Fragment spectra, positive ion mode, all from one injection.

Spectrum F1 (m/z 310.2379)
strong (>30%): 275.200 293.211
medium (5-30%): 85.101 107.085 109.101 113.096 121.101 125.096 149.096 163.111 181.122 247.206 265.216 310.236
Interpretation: Ion formula C18H32NO3+; adduct and structure open. Elutes at 5.9 min.
Fragment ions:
85.101 C6H13+
107.085 C8H11+
109.101 C8H13+
113.096 C7H13O+
121.101 C9H13+
125.096 C8H13O+
149.096 C10H13O+
163.111 C11H15O+
181.122 C11H17O2+
247.206 C17H27O+
265.216 C17H29O2+
275.200 C18H27O2+
293.211 C18H29O3+
310.236 C18H32NO3+ precursor

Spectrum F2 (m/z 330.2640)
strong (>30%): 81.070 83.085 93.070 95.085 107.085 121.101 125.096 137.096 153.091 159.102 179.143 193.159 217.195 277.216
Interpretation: Ion formula C18H36NO4+; adduct and structure open. Elutes at 6.8 min.
Fragment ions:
81.070 C6H9+
83.085 C6H11+
93.070 C7H9+
95.085 C7H11+
107.085 C8H11+
121.101 C9H13+
125.096 C8H13O+
137.096 C9H13O+
153.091 C9H13O2+
159.102 C8H15O3+
179.143 C12H19O+
217.195 C16H25+
277.216 C18H29O2+

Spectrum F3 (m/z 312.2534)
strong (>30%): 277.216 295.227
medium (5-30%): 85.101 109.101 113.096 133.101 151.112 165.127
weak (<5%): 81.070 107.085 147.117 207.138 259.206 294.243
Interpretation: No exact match. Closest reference: 5-(1,2,4a,5-tetramethyl-7-oxo-3,4,8,8a-tetrahydro-2H-naphthalen-1-yl)-3-methylpentanoic acid, CC1=CC(=O)CC2C1(C)CCC(C)C2(C)CCC(C)CC(=O)O ([M+NH4]+ 338.2690), shifted by -26.0157 (-C2H2). Likely C18H30O3, observed as [M+NH4]+. The scaffold is a hypothesis. Elutes at 7.1 min.
Fragment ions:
81.070 C6H9+
107.085 C8H11+
109.101 C8H13+
133.101 C10H13+
147.117 C11H15+
151.112 C10H15O+
165.127 C11H17O+
259.206 C18H27O+
277.216 C18H29O2+
295.227 C18H31O3+

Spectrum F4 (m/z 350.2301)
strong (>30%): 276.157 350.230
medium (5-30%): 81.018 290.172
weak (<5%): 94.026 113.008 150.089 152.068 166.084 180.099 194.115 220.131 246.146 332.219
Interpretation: C18H33NNaO4+; most likely C18H33NO4 as [M+Na]+. No structure assigned. Elutes at 7.1 min.
Fragment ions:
81.018 CH5O4+
94.026 C3H5NNaO+
180.099 C8H15NNaO2+
220.131 C11H19NNaO2+
276.157 C14H23NNaO3+
290.172 C15H25NNaO3+
332.219 C18H31NNaO3+
350.230 C18H33NNaO4+ precursor

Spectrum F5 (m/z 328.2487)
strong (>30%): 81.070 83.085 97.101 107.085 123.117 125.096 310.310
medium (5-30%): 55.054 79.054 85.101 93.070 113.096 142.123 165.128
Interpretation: Ion formula C18H34NO4+; adduct and structure open. Elutes at 7.3 min.
Fragment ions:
55.054 C4H7+
79.054 C6H7+
81.070 C6H9+
83.085 C6H11+
85.101 C6H13+
93.070 C7H9+
97.101 C7H13+
107.085 C8H11+
113.096 C7H13O+
123.117 C9H15+
125.096 C8H13O+
142.123 C8H16NO+
165.128 C11H17O+

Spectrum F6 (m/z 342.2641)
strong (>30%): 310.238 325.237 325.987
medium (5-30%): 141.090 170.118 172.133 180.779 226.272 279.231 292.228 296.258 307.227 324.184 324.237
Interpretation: Ion formula C19H36NO4+; adduct and structure open. Elutes at 7.5 min.
Fragment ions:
141.090 C8H13O2+
170.118 C9H16NO2+
172.133 C9H18NO2+
279.231 C18H31O2+
292.228 C18H30NO2+
296.258 C18H34NO2+
307.227 C19H31O3+
310.238 C18H32NO3+
325.237 C19H33O4+

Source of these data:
Organism or sample type: Cyanobacteria
Acquired on: LTQ Orbitrap Elite
Preparation in this study: LTQ Orbitrap Elite, high-resolution Orbitrap readout; targeted and DDA MS2 and MS3 with HCD and CID fragmentation.
Run details: material: toronamide; method: MS2 CID and HCD; run type: standard
Dataset: Toronamide high-resolution MS2 and MS3
Accession: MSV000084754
